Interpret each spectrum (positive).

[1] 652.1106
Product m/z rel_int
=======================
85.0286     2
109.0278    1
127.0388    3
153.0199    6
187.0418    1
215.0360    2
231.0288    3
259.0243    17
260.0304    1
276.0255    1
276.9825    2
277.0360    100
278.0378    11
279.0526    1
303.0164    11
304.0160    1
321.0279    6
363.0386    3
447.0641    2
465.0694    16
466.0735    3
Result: Corilagin, O=C(OC1OC2COC(=O)c3cc(O)c(O)c(O)c3-c3c(cc(O)c(O)c3O)C(=O)OC(C2O)C1O)c1cc(O)c(O)c(O)c1 or a close isomer (C27H22O18, [M+NH4]+). (p = 0.92). RT = 1.9 min.
Fragment ions: m/z 277.0360 C13H9O7+; m/z 259.0243 C13H7O6+; m/z 153.0199 C7H5O4+
Candidates for C27H22O18 [M+NH4]+, with the chance of each: Corilagin, O=C(OC1OC2COC(=O)c3cc(O)c(O)c(O)c3-c3c(cc(O)c(O)c3O)C(=O)OC(C2O)C1O)c1cc(O)c(O)c(O)c1 (0.16); Strictinin, O=C(OC1OC2COC(=O)c3cc(O)c(O)c(O)c3-c3c(cc(O)c(O)c3O)C(=O)OC2C(O)C1O)c1cc(O)c(O)c(O)c1 (0.07); sanguiin h4, O=C(OC1OC(CO)C(O)C2OC(=O)c3cc(O)c(O)c(O)c3-c3c(cc(O)c(O)c3O)C(=O)OC12)c1cc(O)c(O)c(O)c1 (0.05); Hippomannin A, O=CC(OC(=O)c1cc(O)c(O)c(O)c1)C(O)C1OC(=O)c2cc(O)c(O)c(O)c2-c2c(cc(O)c(O)c2O)C(=O)OCC1O (0.05); O=C(OC(C(=O)CO)C1OC(=O)c2cc(O)c(O)c(O)c2-c2c(cc(O)c(O)c2O)C(=O)OCC1O)c1cc(O)c(O)c(O)c1 (0.04); none of these (0.63)

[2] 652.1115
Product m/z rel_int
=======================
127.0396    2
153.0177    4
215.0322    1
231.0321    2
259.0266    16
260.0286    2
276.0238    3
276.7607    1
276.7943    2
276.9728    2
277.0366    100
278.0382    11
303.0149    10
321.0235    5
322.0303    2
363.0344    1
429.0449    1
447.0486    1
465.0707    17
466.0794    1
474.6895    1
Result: Ion formula C27H26NO18+; adduct and structure open. (p = 0.99). RT = 1.9 min.
Fragment ions: m/z 321.0235 C14H9O9+; m/z 153.0177 C7H5O4+

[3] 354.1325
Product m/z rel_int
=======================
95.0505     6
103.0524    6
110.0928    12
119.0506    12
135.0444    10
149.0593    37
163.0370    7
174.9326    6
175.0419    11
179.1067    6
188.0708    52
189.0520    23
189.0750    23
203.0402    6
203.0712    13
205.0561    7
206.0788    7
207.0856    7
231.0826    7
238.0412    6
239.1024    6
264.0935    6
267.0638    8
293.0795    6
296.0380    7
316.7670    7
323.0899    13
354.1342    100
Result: Ion formula C20H20NO5+; adduct and structure open. (p = 0.98). RT = 2.3 min.
Fragment ions: m/z 354.1342 C20H20NO5+ (precursor); m/z 323.0899 C19H15O5+ (CH5N lost); m/z 293.0795 C18H13O4+ (C2H7NO lost); m/z 267.0638 C16H11O4+ (C4H9NO lost); m/z 231.0826 C17H11O+; m/z 206.0788 C11H12NO3+; m/z 203.0712 C12H11O3+; m/z 188.0708 C11H10NO2+; m/z 179.1067 C11H15O2+; m/z 149.0593 C9H9O2+; m/z 135.0444 C8H7O2+; m/z 119.0506 C8H7O+; m/z 103.0524 C8H7+; m/z 95.0505 C6H7O+

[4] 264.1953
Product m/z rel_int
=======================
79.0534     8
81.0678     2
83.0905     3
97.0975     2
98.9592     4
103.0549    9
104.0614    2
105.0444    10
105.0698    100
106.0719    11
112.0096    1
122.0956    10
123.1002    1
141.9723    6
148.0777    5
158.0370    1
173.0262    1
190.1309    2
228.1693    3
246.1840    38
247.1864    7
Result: Likely formula C16H25NO2 ([M+H]+, ion C16H26NO2+). Class: Fatty Acyls. (p = 0.95). RT = 2.7 min.
Fragment ions: m/z 246.1840 C16H24NO+ (H2O lost); m/z 122.0956 C8H12N+; m/z 105.0698 C8H9+; m/z 103.0549 C8H7+; m/z 79.0534 C6H7+
Candidates for C16H25NO2 [M+H]+, with the chance of each: CCCCCC(O)CC(=O)NCCc1ccccc1 (in silico) (0.19); none of these (0.81)

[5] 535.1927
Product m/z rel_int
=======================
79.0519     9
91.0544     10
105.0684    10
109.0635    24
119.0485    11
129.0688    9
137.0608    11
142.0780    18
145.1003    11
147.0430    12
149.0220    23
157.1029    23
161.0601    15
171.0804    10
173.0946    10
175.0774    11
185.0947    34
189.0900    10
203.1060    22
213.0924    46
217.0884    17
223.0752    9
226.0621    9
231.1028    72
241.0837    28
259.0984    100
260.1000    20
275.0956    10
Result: Ion formula C30H31O9+; adduct and structure open. (p = 0.98). RT = 3.5 min.
Fragment ions: m/z 259.0984 C15H15O4+; m/z 241.0837 C15H13O3+; m/z 231.1028 C14H15O3+; m/z 223.0752 C15H11O2+; m/z 217.0884 C13H13O3+; m/z 213.0924 C14H13O2+; m/z 203.1060 C13H15O2+; m/z 189.0900 C12H13O2+; m/z 185.0947 C13H13O+; m/z 175.0774 C11H11O2+; m/z 173.0946 C12H13O+; m/z 171.0804 C12H11O+; m/z 161.0601 C10H9O2+; m/z 157.1029 C12H13+; m/z 149.0220 C8H5O3+; m/z 147.0430 C9H7O2+; m/z 145.1003 C11H13+; m/z 137.0608 C8H9O2+; m/z 129.0688 C10H9+; m/z 119.0485 C8H7O+; m/z 109.0635 C7H9O+; m/z 105.0684 C8H9+; m/z 91.0544 C7H7+

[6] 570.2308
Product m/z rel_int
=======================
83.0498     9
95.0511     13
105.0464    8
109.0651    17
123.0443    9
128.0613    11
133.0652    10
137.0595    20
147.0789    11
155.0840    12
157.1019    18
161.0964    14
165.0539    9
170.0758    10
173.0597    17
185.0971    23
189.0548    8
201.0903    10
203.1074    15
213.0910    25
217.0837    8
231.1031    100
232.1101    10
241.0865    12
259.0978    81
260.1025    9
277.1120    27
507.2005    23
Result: Ion formula C30H36NO10+; adduct and structure open. (p = 0.97). RT = 3.5 min.
Fragment ions: m/z 507.2005 C29H31O8+ (CH5NO2 lost); m/z 259.0978 C15H15O4+; m/z 241.0865 C15H13O3+; m/z 232.1101 C17H14N+; m/z 231.1031 C14H15O3+; m/z 217.0837 C13H13O3+; m/z 213.0910 C14H13O2+; m/z 203.1074 C13H15O2+; m/z 201.0903 C13H13O2+; m/z 189.0548 C11H9O3+; m/z 185.0971 C13H13O+; m/z 173.0597 C11H9O2+; m/z 165.0539 C9H9O3+; m/z 161.0964 C11H13O+; m/z 157.1019 C12H13+; m/z 155.0840 C12H11+; m/z 147.0789 C10H11O+; m/z 137.0595 C8H9O2+; m/z 133.0652 C9H9O+; m/z 123.0443 C7H7O2+; m/z 109.0651 C7H9O+; m/z 83.0498 C5H7O+

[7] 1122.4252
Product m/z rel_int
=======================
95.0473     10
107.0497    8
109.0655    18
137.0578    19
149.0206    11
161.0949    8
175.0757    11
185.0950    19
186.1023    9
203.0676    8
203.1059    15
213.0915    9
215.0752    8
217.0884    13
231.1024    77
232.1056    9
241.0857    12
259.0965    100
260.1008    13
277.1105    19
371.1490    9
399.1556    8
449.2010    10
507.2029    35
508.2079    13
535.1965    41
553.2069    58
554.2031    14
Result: C30H32O10, seen as [2M+NH4]+; assigned to CC(C)=CC(O)C12OC1C(=O)C1=C(C2=O)C2OC(C)C1C1C(C)OC=C3C(=O)C4(C(O)C=C(C)C)OC4C(=O)C321. This ion alone may not settle the call. (p = 0.92). RT = 3.5 min.
Fragment ions: m/z 399.1556 C26H23O4+; m/z 371.1490 C21H23O6+; m/z 259.0965 C15H15O4+; m/z 241.0857 C15H13O3+; m/z 231.1024 C14H15O3+; m/z 215.0752 C6H15O8+; m/z 213.0915 C14H13O2+; m/z 203.1059 C13H15O2+; m/z 185.0950 C13H13O+; m/z 175.0757 C11H11O2+; m/z 161.0949 C11H13O+; m/z 109.0655 C7H9O+; m/z 107.0497 C7H7O+; m/z 95.0473 C6H7O+

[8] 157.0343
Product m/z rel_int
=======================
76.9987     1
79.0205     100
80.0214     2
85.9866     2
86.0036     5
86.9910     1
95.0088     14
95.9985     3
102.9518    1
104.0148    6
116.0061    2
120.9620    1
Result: Ion formula C4H13O2S2+; adduct and structure open. (p = 0.97). RT = 3.6 min.
Fragment ions: m/z 79.0205 C2H7OS+ (C2H6OS lost)

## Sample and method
Acquired on: Maxis II HD Bruker q-TOF
Run type: standard
Data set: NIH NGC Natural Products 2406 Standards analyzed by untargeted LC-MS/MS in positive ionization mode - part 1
